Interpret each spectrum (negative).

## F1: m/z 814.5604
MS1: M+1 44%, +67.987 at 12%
112.985   9, 168.043   4, 224.069   4 <C7H15NO5P->, 265.217   31 <C17H29O2->, 267.233   89 <C17H31O2->, 269.248   3, 277.217   4 <C18H29O2->, 279.233   100 <C18H31O2->, 281.249   17 <C18H33O2->, 492.311   4 <C24H47NO7P->, 504.309   3, 754.539   12 <C42H77NO8P- (loss of C2H4O2)>
What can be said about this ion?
Level 3: PC 17:1_18:2 | C43H80NO8P | [M+HCOO]-. Chain lengths come from the fragments; sn-positions and double-bond positions are open. Observed at 10.8 min. Collision energy 30.

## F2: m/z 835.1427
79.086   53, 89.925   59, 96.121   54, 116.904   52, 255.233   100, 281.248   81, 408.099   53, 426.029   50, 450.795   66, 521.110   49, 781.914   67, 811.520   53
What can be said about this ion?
Unknown. Observed at 10.9 min. Collision energy 30.

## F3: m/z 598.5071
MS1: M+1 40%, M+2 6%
212.202   4 <C13H26NO->, 242.212   3, 281.284   5 <C19H37O->, 309.280   2, 326.307   2, 327.290   4 <C20H39O3->, 352.322   8 <C22H42NO2->, 368.317   4 <C22H42NO3->, 504.479   9 <C33H62NO2- (loss of C2H6O4)>, 534.490   4, 552.500   100 <C34H66NO4- (loss of CH2O2)>
What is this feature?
The ion is C35H68NO6-. Observed at 11.3 min. Collision energy 30.

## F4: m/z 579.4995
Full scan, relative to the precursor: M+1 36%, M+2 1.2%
277.217   2, 281.249   98 <C18H33O2->, 283.264   23 <C18H35O2->, 295.228   20 <C18H31O3->, 297.243   100 <C18H33O3->, 313.238   3, 315.254   10 <C18H35O4->, 579.500   4 <C36H67O5- (precursor)>
Which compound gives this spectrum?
The ion is C36H67O5-. Likely class: Fatty Acyls. Observed at 10.8 min. Collision energy 30.

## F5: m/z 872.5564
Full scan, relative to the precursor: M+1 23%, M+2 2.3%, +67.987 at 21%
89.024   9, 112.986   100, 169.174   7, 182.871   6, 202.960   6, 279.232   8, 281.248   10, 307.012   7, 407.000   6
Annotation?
Unassigned. Observed at 11.4 min. Collision energy 30.

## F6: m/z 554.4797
181.160   12 <C12H21O->, 207.175   9 <C14H23O->, 255.233   18 <C16H31O2->, 256.237   19, 265.253   10 <C18H33O->, 282.280   11 <C18H36NO->, 297.244   20 <C18H33O3->, 298.247   23, 308.296   40 <C20H38NO->, 324.290   7 <C20H38NO2->, 460.452   6 <C31H58NO- (loss of C2H6O4)>, 476.446   9 <C31H58NO2- (loss of C2H6O3)>, 478.463   14 <C31H60NO2- (loss of C2H4O3)>, 508.473   100 <C32H62NO3- (loss of CH2O2)>
Identity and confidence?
The ion is C33H64NO5-. Likely class: Sphingolipids. Observed at 10.9 min. Collision energy 30.

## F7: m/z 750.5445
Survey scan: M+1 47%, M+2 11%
168.043   3, 203.180   6 <C15H23->, 257.228   34 <C19H29->, 277.217   32 <C18H29O2->, 279.233   29 <C18H31O2->, 301.217   100 <C20H29O2->, 448.320   12 <C23H47NO5P->, 466.330   34 <C23H49NO6P->, 488.314   3, 490.331   2, 690.564   11, 750.545   7 <C43H77NO7P- (precursor)>
Annotation?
[M-H]- of PE O-38:5, C43H78NO7P. Observed at 11.5 min. Collision energy 30.

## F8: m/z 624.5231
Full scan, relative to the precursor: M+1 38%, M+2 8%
205.160   7 <C14H21O->, 210.186   4, 223.170   3, 233.191   6 <C16H25O->, 281.285   4, 309.316   7 <C21H41O->, 326.306   13 <C20H40NO2->, 327.290   3, 352.322   4 <C22H42NO2->, 354.338   16 <C22H44NO2->, 355.322   4 <C22H43O3->, 380.353   7 <C24H46NO2->, 548.505   26 <C35H66NO3- (loss of C2H4O3)>, 578.516   100 <C36H68NO4- (loss of CH2O2)>
Best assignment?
The ion is C37H70NO6-. Likely class: Fatty Acyls. Observed at 11.6 min. Collision energy 30.

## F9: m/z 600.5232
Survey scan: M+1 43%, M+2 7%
244.228   6 <C14H30NO2->, 281.285   4, 327.291   2, 352.322   4 <C22H42NO2->, 522.489   3, 536.507   4, 554.515   100 <C34H68NO4- (loss of CH2O2)>
Identity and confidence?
The ion is C35H70NO6-. Observed at 11.4 min. Collision energy 30.

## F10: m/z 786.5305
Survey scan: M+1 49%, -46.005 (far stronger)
78.959   9 <O3P->, 152.996   45 <C3H6O5P->, 279.233   39 <C18H31O2->, 281.249   34 <C18H33O2->, 283.264   100 <C18H35O2->, 415.226   7, 417.241   10, 419.257   43, 435.252   5 <C21H40O7P->, 437.267   22 <C21H42O7P->, 560.505   6 <C36H66NO3->, 699.498   21 <C39H72O8P- (loss of C3H5NO2)>, 754.549   5, 771.553   5
What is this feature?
Lipid: PS 36:2 (C42H78NO10P, [M-H]-). Observed at 10.9 min. Collision energy 30.

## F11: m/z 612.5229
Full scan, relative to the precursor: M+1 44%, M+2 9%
148.821   2, 148.830   5, 148.839   3, 148.848   2, 226.217   2, 281.285   3, 327.291   4 <C20H39O3->, 352.322   5 <C22H42NO2->, 368.318   3, 518.493   8 <C34H64NO2- (loss of C2H6O4)>, 548.506   4, 566.516   100 <C35H68NO4- (loss of CH2O2)>
Which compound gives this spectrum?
The ion is C36H70NO6-. Likely class: Organooxygen compounds. Observed at 11.5 min. Collision energy 30.

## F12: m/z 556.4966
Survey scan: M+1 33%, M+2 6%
183.175   3, 208.991   3, 244.228   4, 265.253   7 <C18H33O->, 283.264   5 <C18H35O2->, 308.296   20 <C20H38NO->, 314.153   3, 324.290   6 <C20H38NO2->, 355.344   3, 462.469   7 <C31H60NO- (loss of C2H6O4)>, 478.463   9 <C31H60NO2- (loss of C2H6O3)>, 510.489   100 <C32H64NO3- (loss of CH2O2)>, 525.249   3
Best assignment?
The ion is C33H66NO5-. Likely class: Sphingolipids. Observed at 11.0 min. Collision energy 30.

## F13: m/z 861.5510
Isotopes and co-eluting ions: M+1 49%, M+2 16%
78.959   4 <O3P->, 152.996   16 <C3H6O5P->, 223.001   14 <C6H8O7P->, 241.012   54 <C6H10O8P->, 259.022   5 <C6H12O9P->, 279.233   62 <C18H31O2->, 281.248   8 <C18H33O2->, 283.264   75 <C18H35O2->, 297.038   9 <C9H14O9P->, 419.257   29, 577.279   5 <C27H46O11P->, 581.310   25 <C27H50O11P->, 599.322   5 <C27H52O12P->, 861.550   100 <C45H82O13P- (precursor)>
What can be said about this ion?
PI 18:0_18:2, C45H83O13P, [M-H]-; phosphatidylinositol by its class-specific fragments. Chain lengths come from the fragments; sn-positions and double-bond positions are open. Observed at 10.8 min. Collision energy 30.

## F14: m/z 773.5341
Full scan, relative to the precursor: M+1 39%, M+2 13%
152.996   7 <C3H6O5P->, 171.006   3, 255.233   3, 256.237   4, 279.233   100 <C18H31O2->, 280.237   9, 281.249   31 <C18H33O2->, 283.264   31 <C18H35O2->, 493.291   2, 511.305   4, 715.514   3, 773.531   12 <C42H78O10P- (precursor)>
Which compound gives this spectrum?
phosphatidylglycerol (or its isomer BMP); PG 36:2; C42H79O10P; [M-H]-. Observed at 10.9 min. Collision energy 30.

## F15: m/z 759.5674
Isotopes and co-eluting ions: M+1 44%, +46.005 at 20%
78.959   5 <O3P->, 168.043   22 <C4H11NO4P->, 699.474   2, 699.545   100 <C39H76N2O6P- (loss of C2H4O2)>
Best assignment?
Fragments are those of a sphingomyelin. Mass fits SM 35:2;O2, C40H79N2O6P, as [M+HCOO]-. Observed at 11.0 min. Collision energy 30.

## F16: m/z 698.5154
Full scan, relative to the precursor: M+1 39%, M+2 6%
253.217   5 <C16H29O2->, 279.233   100 <C18H31O2->, 418.273   4, 436.283   9 <C21H43NO6P->, 698.514   2 <C39H73NO7P- (precursor)>
Identity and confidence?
Ion C39H73NO7P-, likely [M-H]- of C39H74NO7P; structure open. Likely class: Glycerophospholipids. Observed at 11.3 min. Collision energy 30.

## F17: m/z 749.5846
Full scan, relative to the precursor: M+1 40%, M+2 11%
78.959   4, 168.043   18 <C4H11NO4P->, 257.227   2, 301.217   7 <C20H29O2->, 302.221   5, 464.314   2, 688.549   3, 689.559   100 <C38H78N2O6P- (loss of C2H4O2)>
What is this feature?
SM 34:0;O2, C39H81N2O6P, [M+HCOO]-; sphingomyelin by its class-specific fragments. Only the total of carbons and double bonds is known. Observed at 11.4 min. Collision energy 30.

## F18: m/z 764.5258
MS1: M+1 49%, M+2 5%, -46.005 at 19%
78.959   3, 103.009   3, 140.012   5 <C2H7NO4P->, 168.043   4, 196.038   6 <C5H11NO5P->, 203.181   5 <C15H23->, 257.228   31 <C19H29->, 283.264   83 <C18H35O2->, 301.217   100 <C20H29O2->, 303.233   4, 346.229   3, 480.309   11 <C23H47NO7P->, 704.544   6, 764.524   3 <C43H75NO8P- (precursor)>
What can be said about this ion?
Lipid: PE 18:0_20:5 (C43H76NO8P, [M-H]-). Observed at 11.0 min. Collision energy 30.

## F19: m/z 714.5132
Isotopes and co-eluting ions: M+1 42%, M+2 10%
140.012   2, 255.233   33 <C16H31O2->, 279.233   100 <C18H31O2->, 452.279   4
What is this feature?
PE 16:0_18:2, C39H74NO8P, [M-H]-; phosphatidylethanolamine by its class-specific fragments. Chain lengths come from the fragments; sn-positions and double-bond positions are open. Observed at 11.0 min. Collision energy 30.

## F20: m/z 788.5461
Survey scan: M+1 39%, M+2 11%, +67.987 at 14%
168.043   3, 241.217   45 <C15H29O2->, 255.233   6 <C16H31O2->, 265.217   17 <C17H29O2->, 279.233   100 <C18H31O2->, 281.249   4 <C18H33O2->, 282.252   2, 466.293   5 <C22H45NO7P->, 728.523   9 <C40H75NO8P- (loss of C2H4O2)>
Identity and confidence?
Head-group and chain ions give phosphatidylcholine: PC 15:0_18:2, C41H78NO8P, [M+HCOO]-. Observed at 10.8 min. Collision energy 30.

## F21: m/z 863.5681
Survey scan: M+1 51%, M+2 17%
78.959   4 <O3P->, 95.951   4, 152.996   14 <C3H6O5P->, 223.001   11 <C6H8O7P->, 241.012   46 <C6H10O8P->, 281.249   57 <C18H33O2->, 283.264   65 <C18H35O2->, 297.038   7 <C9H14O9P->, 417.241   4, 419.257   24, 579.295   4 <C27H48O11P->, 581.310   22 <C27H50O11P->, 599.322   6 <C27H52O12P->, 863.566   100 <C45H84O13P- (precursor)>
Identity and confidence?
Level 3: PI 18:0_18:1 | C45H85O13P | [M-H]-. Chain lengths come from the fragments; sn-positions and double-bond positions are open. Observed at 11.2 min. Collision energy 30.

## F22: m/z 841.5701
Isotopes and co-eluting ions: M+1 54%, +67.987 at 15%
112.985   100 <C2H2NaO4->, 168.042   3, 713.560   31
What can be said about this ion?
The ion is C43H83N2NaO10P-. Another ion of the same compound would help confirm this. Observed at 11.5 min. Collision energy 30.

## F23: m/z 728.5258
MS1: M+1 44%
140.012   2, 265.217   6 <C17H29O2->, 267.233   4, 269.249   31 <C17H33O2->, 279.233   100 <C18H31O2->, 280.236   4, 281.250   4 <C18H33O2->, 466.294   3, 728.519   2 <C40H75NO8P- (precursor)>
Annotation?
Fragments are those of a phosphatidylethanolamine. Mass fits PE 17:0_18:2, C40H76NO8P, as [M-H]-. Observed at 11.4 min. Collision energy 30.

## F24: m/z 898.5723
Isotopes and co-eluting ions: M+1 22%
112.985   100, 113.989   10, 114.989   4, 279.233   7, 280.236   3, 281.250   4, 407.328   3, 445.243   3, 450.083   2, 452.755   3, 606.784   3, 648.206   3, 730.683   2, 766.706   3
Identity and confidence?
Unassigned. Observed at 11.3 min. Collision energy 30.

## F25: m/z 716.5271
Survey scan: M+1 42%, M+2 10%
140.012   2, 253.218   5 <C16H29O2->, 255.233   33 <C16H31O2->, 281.249   100 <C18H33O2->, 452.278   4, 716.524   3 <C39H75NO8P- (precursor)>
What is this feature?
[M-H]- of PE 16:0_18:1, C39H76NO8P (rule-based lipid annotation). Double-bond positions are not determined. Observed at 11.6 min. Collision energy 30.

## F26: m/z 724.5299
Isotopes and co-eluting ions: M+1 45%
140.012   2, 277.217   90 <C18H29O2->, 279.233   100 <C18H31O2->, 444.288   4 <C23H43NO5P->, 446.304   4, 462.299   9 <C23H45NO6P->, 464.315   9 <C23H47NO6P->, 724.529   4 <C41H75NO7P- (precursor)>
Annotation?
[M-H]- of PE O-36:4, C41H76NO7P. Observed at 11.5 min. Collision energy 30.

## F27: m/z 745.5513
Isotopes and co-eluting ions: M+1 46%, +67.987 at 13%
78.959   4 <O3P->, 168.043   23 <C4H11NO4P->, 279.233   6 <C18H31O2->, 537.508   4, 685.529   100 <C38H74N2O6P- (loss of C2H4O2)>
Which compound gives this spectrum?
[M+HCOO]- of SM 34:2;O2, C39H77N2O6P (rule-based lipid annotation). Only the total of carbons and double bonds is known. Observed at 10.8 min. Collision energy 30.

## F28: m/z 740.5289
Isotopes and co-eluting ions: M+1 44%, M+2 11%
140.012   3, 196.038   2, 277.218   11 <C18H29O2->, 279.233   100 <C18H31O2->, 281.248   56 <C18H33O2->, 283.264   4 <C18H35O2->, 478.295   3, 740.525   3 <C41H75NO8P- (precursor)>
Annotation?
PE 18:1_18:2, C41H76NO8P, [M-H]-; phosphatidylethanolamine by its class-specific fragments. Observed at 11.1 min. Collision energy 30.

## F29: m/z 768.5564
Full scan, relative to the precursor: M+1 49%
140.012   2, 279.233   100 <C18H31O2->, 281.248   4, 309.280   36 <C20H37O2->, 506.325   4
Best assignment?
phosphatidylethanolamine; PE 18:2_20:1; C43H80NO8P; [M-H]-. Double-bond positions are not determined. Observed at 11.6 min. Collision energy 30.

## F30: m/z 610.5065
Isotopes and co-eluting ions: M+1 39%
195.176   3, 219.175   8 <C15H23O->, 224.202   6 <C14H26NO->, 233.190   4, 237.186   4, 281.285   8 <C19H37O->, 312.290   3, 326.307   15 <C20H40NO2->, 327.290   4, 340.323   8 <C21H42NO2->, 352.323   5 <C22H42NO2->, 366.338   3, 534.489   27 <C34H64NO3- (loss of C2H4O3)>, 564.500   100 <C35H66NO4- (loss of CH2O2)>
What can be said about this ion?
The ion is C36H68NO6-. Observed at 11.2 min. Collision energy 30.

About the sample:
Source: Helicoverpa armigera
Instrument: Thermo Fusion Tribrid Orbitrap
Sample: material: whole larvae; method: negative mode; treatment: artificial diet (control); time: late response (48 h); medium: artificial diet; chromatography: Reversed phase; ACQUITY UPLC HSS T3 (100 x 2.1mm,1.8um)
Project: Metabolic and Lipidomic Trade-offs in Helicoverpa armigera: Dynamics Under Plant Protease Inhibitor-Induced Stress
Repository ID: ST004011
